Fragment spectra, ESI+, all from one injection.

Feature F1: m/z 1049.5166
{"peak_list": [[73.0288, 6, "C3H5O2+"], [85.0288, 43, "C4H5O2+"], [97.0287, 9, "C5H5O2+"], [111.0440, 7, "C6H7O2+"], [115.0388, 7, "C5H7O3+"], [127.0390, 7, "C6H7O3+"], [129.0550, 29, "C6H9O3+"], [131.0711, 9, "C6H11O3+"], [147.0649, 11, "C6H11O4+"], [241.1950, 6, "C18H25+"], [251.1780, 34], [269.1896, 96, "C19H25O+"], [281.2255, 8, "C21H29+"], [287.2007, 100, "C19H27O2+"], [299.2370, 9, "C21H31O+"], [393.2757, 8], [411.2910, 30], [429.2994, 45, "C27H41O4+"], [447.3104, 71, "C27H43O5+"], [501.8883, 6], [868.6118, 6], [955.9752, 6]]}
Identity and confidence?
Ion formula C50H81O23+; adduct and structure open. Likely class: Steroids and steroid derivatives. Confidence 0.94. Eluted at 288 s.

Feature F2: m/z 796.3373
{"peak_list": [[149.0596, 3], [153.0547, 6, "C8H9O3+"], [177.0545, 3], [181.0857, 5, "C10H13O3+"], [209.0808, 28, "C11H13O4+"], [327.1226, 17, "C19H19O5+"], [341.1367, 3], [359.1486, 100, "C20H23O6+"], [361.1640, 3], [371.1483, 8, "C21H23O6+"], [389.1602, 4]]}
Which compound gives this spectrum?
C38H54NO17+; most likely C38H50O17 as [M+NH4]+. No structure assigned. Confidence 0.97. Eluted at 284 s.

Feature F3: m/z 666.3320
{"peak_list": [[69.0705, 2], [81.0704, 16, "C6H9+"], [85.0289, 10, "C4H5O2+"], [93.0704, 4], [95.0860, 20, "C7H11+"], [97.0289, 3], [99.0445, 2], [105.0185, 5, "C3H5O4+"], [105.0702, 12, "C8H9+"], [107.0859, 12, "C8H11+"], [109.0286, 3], [109.1015, 16, "C8H13+"], [119.0857, 26, "C9H11+"], [121.1012, 10, "C9H13+"], [123.1168, 9, "C9H15+"], [127.0390, 10, "C6H7O3+"], [133.1013, 15, "C10H13+"], [135.1169, 4, "C10H15+"], [137.1327, 3], [145.0492, 7, "C6H9O4+"], [147.1167, 37, "C11H15+"], [149.1321, 4, "C11H17+"], [159.0286, 2], [161.1323, 11, "C12H17+"], [163.1483, 6, "C12H19+"], [165.1272, 2], [175.1479, 6, "C13H19+"], [203.1793, 100, "C15H23+"], [205.1950, 5, "C15H25+"], [221.1900, 24, "C15H25O+"], [231.0492, 4, "C9H11O7+"]]}
What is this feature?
C30H52NO15+; most likely C30H48O15 as [M+NH4]+. No structure assigned. Confidence 0.98. Eluted at 276 s.

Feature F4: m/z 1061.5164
{"peak_list": [[83.0495, 2], [85.0289, 29, "C4H5O2+"], [111.0444, 4, "C6H7O2+"], [115.0758, 2], [127.0389, 3], [129.0546, 22, "C6H9O3+"], [147.0651, 11, "C6H11O4+"], [163.0601, 2], [187.1477, 6, "C14H19+"], [213.1638, 4, "C16H21+"], [239.0914, 5, "C12H15O5+"], [269.1889, 4], [273.0959, 3], [275.1119, 4], [287.1990, 3], [293.1239, 2], [295.2056, 5, "C21H27O+"], [309.1155, 3], [373.2540, 3], [391.2623, 20, "C27H35O2+"], [409.2733, 41, "C27H37O3+"], [427.2840, 100, "C27H39O4+"], [445.2952, 2], [589.3358, 10, "C33H49O9+"], [735.3951, 3], [881.4515, 11, "C45H69O17+"], [899.4652, 4]]}
Identity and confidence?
Ion formula C51H81O23+; adduct and structure open. Likely class: Steroids and steroid derivatives. Confidence 0.99. Eluted at 285 s.

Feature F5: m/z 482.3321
{"peak_list": [[85.0288, 5, "C4H5O2+"], [97.0285, 3], [127.0389, 3], [145.0497, 2], [266.2484, 3], [284.2584, 9, "C17H34NO2+"], [302.2689, 19, "C17H36NO3+"], [320.2794, 100, "C17H38NO4+"], [362.2903, 4], [464.3219, 3], [482.3323, 45, "C23H48NO9+ (precursor)"]]}
Identity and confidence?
Ion formula C23H48NO9+; adduct and structure open. Confidence 0.97. Eluted at 285 s.

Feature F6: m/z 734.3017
{"peak_list": [[81.0339, 4, "C5H5O+"], [133.0647, 4], [137.0597, 100, "C8H9O2+"], [151.0392, 4, "C8H7O3+"], [151.0761, 4], [157.0652, 3], [161.0598, 12, "C10H9O2+"], [163.0748, 3], [167.0696, 3], [175.0753, 43, "C11H11O2+"], [179.0708, 5, "C10H11O3+"], [187.0753, 8, "C12H11O2+"], [189.0908, 5, "C12H13O2+"], [199.0750, 5, "C13H11O2+"], [203.0704, 2], [205.0857, 36, "C12H13O3+"], [211.0763, 2], [217.0860, 12, "C13H13O3+"], [229.0859, 8, "C14H13O3+"], [235.0966, 12, "C13H15O4+"], [283.0982, 3], [287.8961, 2], [321.1117, 3], [323.1281, 7, "C20H19O4+"], [325.1059, 3], [329.1385, 3], [335.1272, 6, "C21H19O4+"], [357.1317, 4], [359.8734, 2], [365.1386, 9, "C22H21O5+"], [469.6704, 3], [485.2856, 2], [487.1740, 5], [489.1930, 4], [519.2026, 3]]}
Which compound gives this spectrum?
C36H48NO15+; most likely C36H44O15 as [M+NH4]+. No structure assigned. Confidence 0.99. Eluted at 289 s.

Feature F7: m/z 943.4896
{"peak_list": [[71.0498, 9, "C4H7O+"], [85.0288, 22, "C4H5O2+"], [97.0290, 3], [103.0394, 4], [109.0286, 5, "C6H5O2+"], [111.0444, 4], [115.0753, 4], [127.0386, 11, "C6H7O3+"], [129.0550, 14, "C6H9O3+"], [131.0854, 3], [145.0496, 4, "C6H9O4+"], [145.1014, 3], [159.1164, 3], [167.1068, 4], [169.0496, 4, "C8H9O4+"], [187.0597, 11, "C8H11O5+"], [205.0706, 13, "C8H13O6+"], [225.1638, 4, "C17H21+"], [237.0760, 5, "C12H13O5+"], [241.1938, 4], [251.1790, 46, "C19H23+"], [253.1950, 10, "C19H25+"], [269.1897, 100, "C19H25O+"], [281.2286, 3], [287.2013, 16, "C19H27O2+"], [315.1069, 5, "C14H19O8+"], [395.2952, 5, "C27H39O2+"], [413.3039, 7, "C27H41O3+"], [455.2396, 3], [473.2543, 5, "C27H37O7+"], [491.2635, 13, "C27H39O8+"], [492.6566, 3], [619.3107, 3], [637.3190, 9], [747.4724, 3], [870.9566, 3]]}
Which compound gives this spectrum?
C47H75O19+; most likely C47H74O19 as [M+H]+. No structure assigned. Likely class: Steroids and steroid derivatives. Confidence 0.97. Eluted at 286 s.

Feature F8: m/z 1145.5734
{"peak_list": [[85.0289, 34, "C4H5O2+"], [87.0810, 5, "C5H11O+"], [95.0860, 3], [97.0287, 9, "C5H5O2+"], [111.0446, 3], [113.0596, 6, "C6H9O2+"], [115.0393, 3], [119.0857, 3], [127.0390, 13, "C6H7O3+"], [129.0547, 13, "C6H9O3+"], [145.0494, 17, "C6H9O4+"], [145.1009, 3], [147.0652, 3], [155.0851, 5, "C12H11+"], [157.1009, 3], [165.0912, 6, "C10H13O2+"], [209.1319, 3], [225.1634, 3], [241.1952, 4, "C18H25+"], [249.1631, 4, "C19H21+"], [251.1791, 100, "C19H23+"], [253.1952, 8, "C19H25+"], [259.1172, 5, "C12H19O6+"], [267.1747, 4], [269.1897, 64, "C19H25O+"], [281.2264, 3], [287.2003, 7, "C19H27O2+"], [375.2668, 7], [393.2786, 14, "C27H37O2+"], [401.2335, 3], [411.2890, 14, "C27H39O3+"], [527.3006, 7], [545.3104, 50], [563.3199, 7], [669.4003, 3], [687.4100, 3]]}
Best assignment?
Ion formula C56H89O24+; adduct and structure open. Confidence 0.97. Eluted at 277 s.

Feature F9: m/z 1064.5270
{"peak_list": [[85.0289, 9, "C4H5O2+"], [123.0806, 3], [129.0545, 6, "C6H9O3+"], [147.0651, 4], [179.1069, 4, "C11H15O2+"], [211.1490, 2], [229.1588, 4], [391.2632, 7, "C27H35O2+"], [409.2733, 23, "C27H37O3+"], [427.2839, 100, "C27H39O4+"], [573.3404, 2], [589.3370, 7, "C33H49O9+"], [721.3795, 3], [735.3932, 14, "C39H59O13+"], [867.4356, 32, "C44H67O17+"]]}
Which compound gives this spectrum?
C50H82NO23+; most likely C50H78O23 as [M+NH4]+. No structure assigned. Likely class: Steroids and steroid derivatives. Confidence 0.99. Eluted at 286 s.

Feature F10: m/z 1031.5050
{"peak_list": [[73.0290, 7, "C3H5O2+"], [83.0498, 5, "C5H7O+"], [85.0289, 49, "C4H5O2+"], [97.0287, 14, "C5H5O2+"], [109.0650, 4], [111.0444, 7, "C6H7O2+"], [115.0393, 9, "C5H7O3+"], [125.0962, 14, "C8H13O+"], [127.0389, 10, "C6H7O3+"], [129.0547, 26, "C6H9O3+"], [139.1116, 4, "C9H15O+"], [145.0494, 12, "C6H9O4+"], [147.0652, 8, "C6H11O4+"], [163.1114, 5, "C11H15O+"], [167.1068, 15, "C10H15O2+"], [181.1222, 21, "C11H17O2+"], [211.1476, 7, "C16H19+"], [229.1586, 10, "C16H21O+"], [249.1636, 4], [267.1734, 5, "C19H23O+"], [269.1898, 5, "C19H25O+"], [287.1998, 7, "C19H27O2+"], [313.2159, 5, "C21H29O2+"], [375.2679, 4], [393.2790, 28, "C27H37O2+"], [411.2891, 100, "C27H39O3+"], [429.2997, 65, "C27H41O4+"], [453.2990, 7, "C29H41O4+"], [471.3109, 6, "C29H43O5+"], [513.3173, 6], [591.3521, 17, "C33H51O9+"], [723.3944, 21, "C38H59O13+"], [737.4136, 10], [869.4504, 21, "C44H69O17+"], [1013.4938, 7, "C50H77O21+ loss of H2O"], [1031.5146, 10, "C50H79O22+ (precursor)"]]}
Best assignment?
Ion formula C50H79O22+; adduct and structure open. Likely class: Steroids and steroid derivatives. Confidence 0.99. Eluted at 293 s.

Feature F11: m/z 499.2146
{"peak_list": [[185.0419, 4, "C6H10NaO5+"], [283.0787, 4, "C11H16NaO7+"], [285.0938, 2], [329.0842, 3, "C12H18NaO9+"], [345.0789, 60, "C12H18NaO10+"], [347.0945, 32, "C12H20NaO10+"], [437.2126, 2], [481.2019, 1], [499.2145, 100, "C22H36NaO11+ (precursor)"]]}
What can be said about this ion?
C22H36NaO11+; most likely C22H36O11 as [M+Na]+. No structure assigned. Confidence 0.99. Eluted at 279 s.
Ranked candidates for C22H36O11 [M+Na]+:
- C=CC(C)(CCC=C(C)CO)OC1OC(COC(=O)CC(C)(O)CC(=O)O)C(O)C(O)C1O (in silico), p=0.14
- not listed, p=0.86

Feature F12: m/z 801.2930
{"peak_list": [[76.0509, 2], [83.1000, 3], [102.0317, 2], [205.0472, 17, "C9H10NaO4+"], [239.8083, 2], [249.0716, 3], [361.1607, 3], [381.1152, 7, "C16H22NaO9+"], [395.1310, 6, "C17H24NaO9+"], [412.1493, 12, "C21H25NaO7+•"], [425.1572, 9, "C22H26NaO7+"], [462.3076, 3], [583.6106, 3], [638.2319, 4], [639.2408, 83, "C32H40NaO12+"], [746.4010, 3], [801.2924, 100, "C38H50NaO17+ (precursor)"]]}
Identity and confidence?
C38H50NaO17+; most likely C38H50O17 as [M+Na]+. No structure assigned. Likely class: 2-arylbenzofuran flavonoids. Confidence 0.97. Eluted at 284 s.
Ranked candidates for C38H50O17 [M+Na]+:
- COc1cc(C2Oc3c(OC)cc(CCCO)cc3C2CO)cc(OC)c1OC(CO)C(O)c1cc(OC)c(OC2OC(CO)C(O)C(O)C2O)c(OC)c1 (in silico), p=0.14
- not listed, p=0.86

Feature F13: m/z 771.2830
{"peak_list": [[85.0288, 4, "C4H5O2+"], [138.1119, 1], [141.9787, 1], [167.0699, 2, "C9H11O3+"], [175.0362, 4, "C8H8NaO3+"], [251.1792, 3, "C19H23+"], [269.1888, 6], [287.1995, 3, "C19H27O2+"], [301.0693, 2, "C14H14NaO6+"], [351.1052, 8, "C15H20NaO8+"], [363.1055, 3, "C16H20NaO8+"], [365.1186, 9], [382.1360, 1], [412.1487, 18, "C21H25NaO7+•"], [413.1592, 2, "C23H25O7+"], [425.1544, 3], [609.2314, 35, "C31H38NaO11+"], [747.6048, 4], [771.2821, 100, "C37H48NaO16+ (precursor)"]]}
Best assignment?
C37H48NaO16+; most likely C37H48O16 as [M+Na]+. No structure assigned. Confidence 0.96. Eluted at 283 s.
Ranked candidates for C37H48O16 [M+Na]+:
- COc1cc(C(O)C(CO)Oc2c(OC)cc(C3Oc4c(OC)cc(CCCO)cc4C3CO)cc2OC)ccc1OC1OC(CO)C(O)C(O)C1O (in silico), p=0.13
- COc1cc(CC2COC(c3cc(OC)c(OC(CO)C(O)c4ccc(OC5OC(CO)C(O)C(O)C5O)c(OC)c4)c(OC)c3)C2CO)ccc1O (in silico), p=0.07
- not listed, p=0.80

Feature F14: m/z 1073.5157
{"peak_list": [[81.0341, 3], [81.0703, 3], [85.0290, 18, "C4H5O2+"], [95.0857, 3], [97.0287, 5, "C5H5O2+"], [103.0392, 5, "C4H7O3+"], [109.0288, 8, "C6H5O2+"], [111.0442, 3], [113.0601, 3], [115.0392, 3], [127.0391, 12, "C6H7O3+"], [129.0548, 9, "C6H9O3+"], [131.0855, 3], [143.0855, 3], [145.0494, 5, "C6H9O4+"], [145.1009, 2], [147.0649, 3], [169.0493, 7, "C8H9O4+"], [171.1169, 2], [187.0598, 10, "C8H11O5+"], [195.1171, 2], [205.0705, 28, "C8H13O6+"], [237.0756, 7, "C12H13O5+"], [241.1942, 2], [251.1792, 46, "C19H23+"], [253.1946, 13, "C19H25+"], [255.0858, 4, "C12H15O6+"], [267.1738, 3], [269.1896, 100, "C19H25O+"], [287.2004, 13, "C19H27O2+"], [297.0968, 3], [315.1060, 6], [351.1281, 3], [393.2783, 7, "C27H37O2+"], [411.2889, 7, "C27H39O3+"], [491.2629, 5, "C27H39O8+"]]}
What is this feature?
Ion formula C52H81O23+; adduct and structure open. Likely class: Steroids and steroid derivatives. Confidence 0.99. Eluted at 284 s.

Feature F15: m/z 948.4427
{"peak_list": [[71.0498, 5, "C4H7O+"], [83.0498, 5, "C5H7O+"], [85.0289, 20, "C4H5O2+"], [97.0288, 7, "C5H5O2+"], [111.0443, 5, "C6H7O2+"], [115.0391, 4, "C5H7O3+"], [129.0546, 14, "C6H9O3+"], [139.0754, 5, "C8H11O2+"], [147.0650, 11, "C6H11O4+"], [163.0596, 3], [171.0650, 2], [225.0752, 7, "C11H13O5+"], [241.1949, 5, "C18H25+"], [251.1794, 18, "C19H23+"], [255.0851, 3], [269.1898, 49, "C19H25O+"], [279.1064, 4], [287.2003, 100, "C19H27O2+"], [309.1186, 3], [325.2155, 4], [343.2271, 3], [351.1947, 4, "C23H27O3+"], [369.2061, 18, "C23H29O4+"], [375.2309, 3], [387.2162, 43, "C23H31O5+"], [393.2419, 6, "C26H33O3+"], [401.2122, 2], [405.2267, 48, "C23H33O6+"], [411.2532, 4, "C26H35O4+"], [419.2209, 9, "C27H31O4+"], [433.2590, 3], [437.2322, 25, "C27H33O5+"], [455.2420, 29, "C27H35O6+"], [473.2521, 16, "C27H37O7+"], [747.4421, 2]]}
Identity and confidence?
C44H70NO21+; most likely C44H66O21 as [M+NH4]+. No structure assigned. Likely class: Steroids and steroid derivatives. Confidence 0.94. Eluted at 281 s.

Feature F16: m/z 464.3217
{"peak_list": [[51.9323, 5], [71.0499, 25, "C4H7O+"], [81.0705, 28, "C6H9+"], [82.9156, 9], [85.0288, 9, "C4H5O2+"], [93.0705, 7, "C7H9+"], [95.0859, 20, "C7H11+"], [105.0702, 18, "C8H9+"], [107.0857, 7, "C8H11+"], [109.1014, 25, "C8H13+"], [119.0858, 66, "C9H11+"], [123.1172, 16, "C9H15+"], [126.0553, 10], [127.1120, 39, "C8H15O+"], [127.9683, 7], [133.1011, 22, "C10H13+"], [135.1169, 91, "C10H15+"], [138.0547, 6], [143.1069, 21, "C8H15O2+"], [147.1165, 24, "C11H15+"], [148.8921, 8], [149.1323, 10, "C11H17+"], [153.1276, 14, "C10H17O+"], [161.1322, 19, "C12H17+"], [163.1474, 11, "C12H19+"], [177.1628, 6, "C13H21+"], [195.9160, 7], [203.1796, 90, "C15H23+"], [221.1900, 100, "C15H25O+"], [284.2568, 7], [302.0743, 19], [302.2696, 19, "C17H36NO3+"], [309.2408, 8], [315.9232, 7], [464.3210, 19, "C23H46NO8+ (precursor)"]]}
Identity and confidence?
C23H46NO8+; most likely C23H42O8 as [M+NH4]+. No structure assigned. Confidence 0.96. Eluted at 292 s.

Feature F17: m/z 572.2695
{"peak_list": [[137.0597, 100, "C8H9O2+"], [163.0753, 5, "C10H11O2+"], [167.0702, 54, "C9H11O3+"], [181.0858, 21, "C10H13O3+"], [193.0859, 4], [211.0964, 18, "C11H15O4+"], [213.1122, 4]]}
Annotation?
C27H42NO12+; most likely C27H38O12 as [M+NH4]+. No structure assigned. Likely class: Lignan glycosides. Confidence 0.98. Eluted at 279 s.

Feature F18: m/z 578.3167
{"peak_list": [[82.9113, 2], [85.0288, 14, "C4H5O2+"], [95.0859, 4], [105.0704, 4], [107.0860, 3], [109.1016, 4, "C8H13+"], [119.0856, 3], [121.1011, 4, "C9H13+"], [127.0391, 6, "C6H7O3+"], [131.0856, 4], [133.1011, 3], [135.1170, 8, "C10H15+"], [145.0495, 12, "C6H9O4+"], [145.1011, 11, "C11H13+"], [159.1167, 7, "C12H15+"], [161.1324, 3], [163.0595, 5, "C6H11O5+"], [173.1324, 2], [175.1489, 2], [191.1793, 12, "C14H23+"], [201.1636, 100, "C15H21+"], [219.1742, 42, "C15H23O+"]]}
Which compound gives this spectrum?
C27H48NO12+; most likely C27H44O12 as [M+NH4]+. No structure assigned. Confidence 0.98. Eluted at 287 s.

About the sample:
Species: Arisaema triphyllum
MS platform: Orbitrap Fusion
Study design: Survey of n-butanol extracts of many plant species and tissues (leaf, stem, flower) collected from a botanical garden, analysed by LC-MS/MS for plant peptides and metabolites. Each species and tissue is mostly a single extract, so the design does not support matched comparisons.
Setting: botanical garden, adult live plants
Material: stem
Project: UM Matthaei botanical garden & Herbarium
Keywords: Plant peptides
MassIVE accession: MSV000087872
